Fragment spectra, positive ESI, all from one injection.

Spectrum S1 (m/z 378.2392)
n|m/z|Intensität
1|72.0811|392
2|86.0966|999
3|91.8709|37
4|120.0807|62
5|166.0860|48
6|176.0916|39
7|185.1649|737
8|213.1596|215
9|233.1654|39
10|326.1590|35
Ion C20H32N3O4+, likely [M+H]+ of C20H31N3O4; structure open. Class: Polypeptides. Retention 185 s.
Candidates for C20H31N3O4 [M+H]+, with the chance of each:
  Ile-Val-Phe, CCC(C)C(N)C(=O)NC(C(=O)NC(Cc1ccccc1)C(=O)O)C(C)C, p=44%
  Leu-Val-Phe, CC(C)CC(N)C(=O)NC(C(=O)NC(Cc1ccccc1)C(=O)O)C(C)C, p=4%
  Val-Ile-Phe, CCC(C)C(NC(=O)C(N)C(C)C)C(=O)NC(Cc1ccccc1)C(=O)O, p=3%
  other, p=49%

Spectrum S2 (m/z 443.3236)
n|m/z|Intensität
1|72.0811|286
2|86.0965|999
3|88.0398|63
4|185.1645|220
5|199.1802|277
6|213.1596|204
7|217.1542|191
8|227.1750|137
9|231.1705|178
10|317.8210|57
Assigned ions: 199.1802 C11H23N2O+, 185.1645 C10H21N2O+, 86.0965 C5H12N+, 72.0811 C4H10N+. Ion C22H43N4O5+, likely [M+H]+ of C22H42N4O5; structure open. Class: Polypeptides. Retention 186 s.
Candidates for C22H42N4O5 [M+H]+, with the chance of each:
  CCC(C)C(N)C(=O)NC(C(=O)NC(C(=O)NC(C(=O)O)C(C)C)C(C)C)C(C)CC, p=20%
  CCC(C)C(NC(=O)C(N)CC(C)C)C(=O)NC(C(=O)NC(C(=O)O)C(C)C)C(C)C (in silico), p=7%
  CCC(C)C(N)C(=O)NC(CC(C)C)C(=O)NC(C(=O)NC(C(=O)O)C(C)C)C(C)C (in silico), p=4%
  other, p=69%

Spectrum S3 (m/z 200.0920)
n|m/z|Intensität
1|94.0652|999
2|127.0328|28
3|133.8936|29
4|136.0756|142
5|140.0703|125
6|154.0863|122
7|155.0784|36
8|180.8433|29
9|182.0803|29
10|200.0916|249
Peaks explained: 154.0863 C8H12NO2+, 140.0703 C7H10NO2+, 136.0756 C8H10NO+, 94.0652 C6H8N+. Ion C9H14NO4+, likely [M+H]+ of C9H13NO4; structure open. Retention 187 s.

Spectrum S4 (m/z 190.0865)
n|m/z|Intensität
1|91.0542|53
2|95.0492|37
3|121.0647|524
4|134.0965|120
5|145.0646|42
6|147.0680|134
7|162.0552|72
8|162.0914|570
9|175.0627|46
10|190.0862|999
Ion formula C11H12NO2+; adduct and structure open. Retention 187 s.

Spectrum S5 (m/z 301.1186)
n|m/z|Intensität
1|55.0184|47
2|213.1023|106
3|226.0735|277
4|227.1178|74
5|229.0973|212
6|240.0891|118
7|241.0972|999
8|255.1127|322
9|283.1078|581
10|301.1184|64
Peaks explained: 283.1078 C16H15N2O3+, 241.0972 C14H13N2O2+. Ion C16H17N2O4+, likely [M+H]+ of C16H16N2O4; structure open. Retention 188 s.
Candidates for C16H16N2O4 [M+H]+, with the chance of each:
  C=CC1=C(C)C(=CC2=NC(=O)C(CCC(=O)O)=C2C)NC1=O, p=16%
  other, p=84%

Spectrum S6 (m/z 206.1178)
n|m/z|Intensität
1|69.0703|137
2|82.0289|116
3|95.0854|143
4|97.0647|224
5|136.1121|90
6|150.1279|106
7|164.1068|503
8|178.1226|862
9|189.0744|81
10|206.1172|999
Main product ions: 178.1226 C11H16NO+, 164.1068 C10H14NO+, 97.0647 C6H9O+, 95.0854 C7H11+, 82.0289 C4H4NO+, 69.0703 C5H9+. Ion formula C12H16NO2+; adduct and structure open. Retention 191 s.

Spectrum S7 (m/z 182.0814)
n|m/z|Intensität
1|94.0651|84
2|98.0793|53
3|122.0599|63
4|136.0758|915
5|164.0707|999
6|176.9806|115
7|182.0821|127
Assigned ions: 164.0707 C9H10NO2+, 136.0758 C8H10NO+, 94.0651 C6H8N+. Ion C9H12NO3+, likely [M+H]+ of C9H11NO3; structure open. Retention 193 s.

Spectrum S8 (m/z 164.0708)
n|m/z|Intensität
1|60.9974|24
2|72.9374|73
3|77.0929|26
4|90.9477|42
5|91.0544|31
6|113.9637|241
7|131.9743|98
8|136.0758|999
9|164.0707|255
Ion formula C9H10NO2+; adduct and structure open. Retention 193 s.
Candidates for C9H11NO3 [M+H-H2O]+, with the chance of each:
  Tyrosine, NC(Cc1ccc(O)cc1)C(=O)O, p=15%
  2-(2-imino-6-oxocyclohexylidene)propanoic acid, CC(C(=O)O)=C1C(=N)CCCC1=O, p=5%
  CC(=O)c1c(CO)cnc(C)c1O, p=4%
  3-Hydroxyphenylalanine, NC(Cc1cccc(O)c1)C(=O)O, p=3%
  other, p=73%

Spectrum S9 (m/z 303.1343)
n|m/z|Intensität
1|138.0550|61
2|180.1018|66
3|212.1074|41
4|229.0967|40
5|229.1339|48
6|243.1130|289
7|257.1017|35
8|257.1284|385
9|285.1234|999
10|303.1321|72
Ion C16H19N2O4+, likely [M+H]+ of C16H18N2O4; structure open. Retention 194 s.
Candidates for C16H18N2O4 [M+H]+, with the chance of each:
  C=CC1=C(C)C(=CC2=C(C)C(CCC(=O)O)C(=O)N2)NC1=O, p=38%
  C=CC1=C(C)C(=O)NC1=CC1=C(C)C(CCC(=O)O)C(=O)N1, p=35%
  other, p=27%

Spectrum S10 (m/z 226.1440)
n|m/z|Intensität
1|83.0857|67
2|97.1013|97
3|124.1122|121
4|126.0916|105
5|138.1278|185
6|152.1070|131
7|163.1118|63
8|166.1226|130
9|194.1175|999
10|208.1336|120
Assigned ions: 194.1175 C11H16NO2+, 152.1070 C9H14NO+, 138.1278 C9H16N+. Ion C12H20NO3+, likely [M+H]+ of C12H19NO3; structure open. Retention 194 s.

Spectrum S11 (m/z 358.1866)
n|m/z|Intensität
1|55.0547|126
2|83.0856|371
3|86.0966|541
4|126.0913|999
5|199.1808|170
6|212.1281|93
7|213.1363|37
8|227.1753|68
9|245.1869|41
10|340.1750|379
Best ion formula, uncertain: C17H28NO7+. Another ion of the same compound would help confirm this. Retention 196 s.

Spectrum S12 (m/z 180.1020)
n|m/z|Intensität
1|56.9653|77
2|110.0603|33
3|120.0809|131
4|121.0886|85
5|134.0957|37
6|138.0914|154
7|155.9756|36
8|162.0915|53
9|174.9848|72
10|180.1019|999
Ion formula C10H14NO2+; adduct and structure open. Retention 198 s.

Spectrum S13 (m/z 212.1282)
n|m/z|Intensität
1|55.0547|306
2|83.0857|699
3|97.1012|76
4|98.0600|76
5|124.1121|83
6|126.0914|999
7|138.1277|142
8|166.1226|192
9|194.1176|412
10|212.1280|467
Ion formula C11H18NO3+; adduct and structure open. Retention 199 s.

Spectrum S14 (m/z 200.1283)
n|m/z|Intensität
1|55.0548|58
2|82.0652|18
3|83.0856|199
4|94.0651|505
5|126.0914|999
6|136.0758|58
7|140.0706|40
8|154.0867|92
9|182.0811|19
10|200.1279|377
Assigned ions: 154.0867 C8H12NO2+, 136.0758 C8H10NO+, 126.0914 C7H12NO+, 94.0651 C6H8N+, 83.0856 C6H11+, 55.0548 C4H7+. Ion formula C10H18NO3+; adduct and structure open. Retention 200 s.

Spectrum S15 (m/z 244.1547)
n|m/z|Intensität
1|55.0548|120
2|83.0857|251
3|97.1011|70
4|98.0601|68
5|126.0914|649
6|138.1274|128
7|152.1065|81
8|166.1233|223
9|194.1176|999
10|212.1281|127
Ion formula C12H22NO4+; adduct and structure open. Retention 200 s.

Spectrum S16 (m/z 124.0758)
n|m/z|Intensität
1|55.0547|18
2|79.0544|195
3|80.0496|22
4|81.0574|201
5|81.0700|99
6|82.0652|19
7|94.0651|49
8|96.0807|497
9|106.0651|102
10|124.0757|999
Ion formula C7H10NO+; adduct and structure open. Retention 203 s.

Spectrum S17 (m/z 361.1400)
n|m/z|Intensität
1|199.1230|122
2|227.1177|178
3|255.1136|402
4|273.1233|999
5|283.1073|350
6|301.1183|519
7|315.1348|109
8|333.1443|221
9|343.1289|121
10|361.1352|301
Assigned ions: 333.1443 C17H21N2O5+, 301.1183 C16H17N2O4+, 283.1073 C16H15N2O3+, 273.1233 C15H17N2O3+, 255.1136 C15H15N2O2+, 227.1177 C14H15N2O+. Ion C18H21N2O6+, likely [M+H]+ of C18H20N2O6; structure open. Retention 204 s.
Candidates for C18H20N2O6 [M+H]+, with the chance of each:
  CC1=C(CCC(=O)O)C(=Cc2[nH]c(C=O)c(C)c2CCC(=O)O)NC1=O (in silico), p=9%
  Cc1c(-c2[nH]c(C=O)c(CCC(=O)O)c2C)[nH]c(C=O)c1CCC(=O)O (in silico), p=3%
  Cc1c(C=O)[nH]c(-c2[nH]c(C=O)c(C)c2CCC(=O)O)c1CCC(=O)O (in silico), p=3%
  other, p=85%

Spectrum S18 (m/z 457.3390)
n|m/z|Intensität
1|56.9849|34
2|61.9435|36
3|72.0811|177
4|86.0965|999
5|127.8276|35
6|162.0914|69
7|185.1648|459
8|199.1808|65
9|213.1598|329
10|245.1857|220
Assigned ions: 245.1857 C12H25N2O3+, 213.1598 C11H21N2O2+, 185.1648 C10H21N2O+, 162.0914 C10H12NO+, 86.0965 C5H12N+, 72.0811 C4H10N+. Ion formula C23H45N4O5+; adduct and structure open. Retention 205 s.

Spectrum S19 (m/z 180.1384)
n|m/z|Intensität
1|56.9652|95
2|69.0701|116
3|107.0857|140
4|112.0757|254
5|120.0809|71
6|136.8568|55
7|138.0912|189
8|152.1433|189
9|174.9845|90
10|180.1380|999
Peaks explained: 152.1433 C10H18N+, 138.0912 C8H12NO+, 112.0757 C6H10NO+, 107.0857 C8H11+. Ion formula C11H18NO+; adduct and structure open. Retention 207 s.

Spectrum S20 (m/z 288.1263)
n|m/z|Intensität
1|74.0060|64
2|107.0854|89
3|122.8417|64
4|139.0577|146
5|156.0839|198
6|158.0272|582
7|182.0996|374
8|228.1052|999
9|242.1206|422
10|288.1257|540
Best ion formula, uncertain: C13H22NO4S+. Retention 208 s.

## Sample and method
Source given for the study: environmental samples
Mass spectrometer: Q Exactive
Run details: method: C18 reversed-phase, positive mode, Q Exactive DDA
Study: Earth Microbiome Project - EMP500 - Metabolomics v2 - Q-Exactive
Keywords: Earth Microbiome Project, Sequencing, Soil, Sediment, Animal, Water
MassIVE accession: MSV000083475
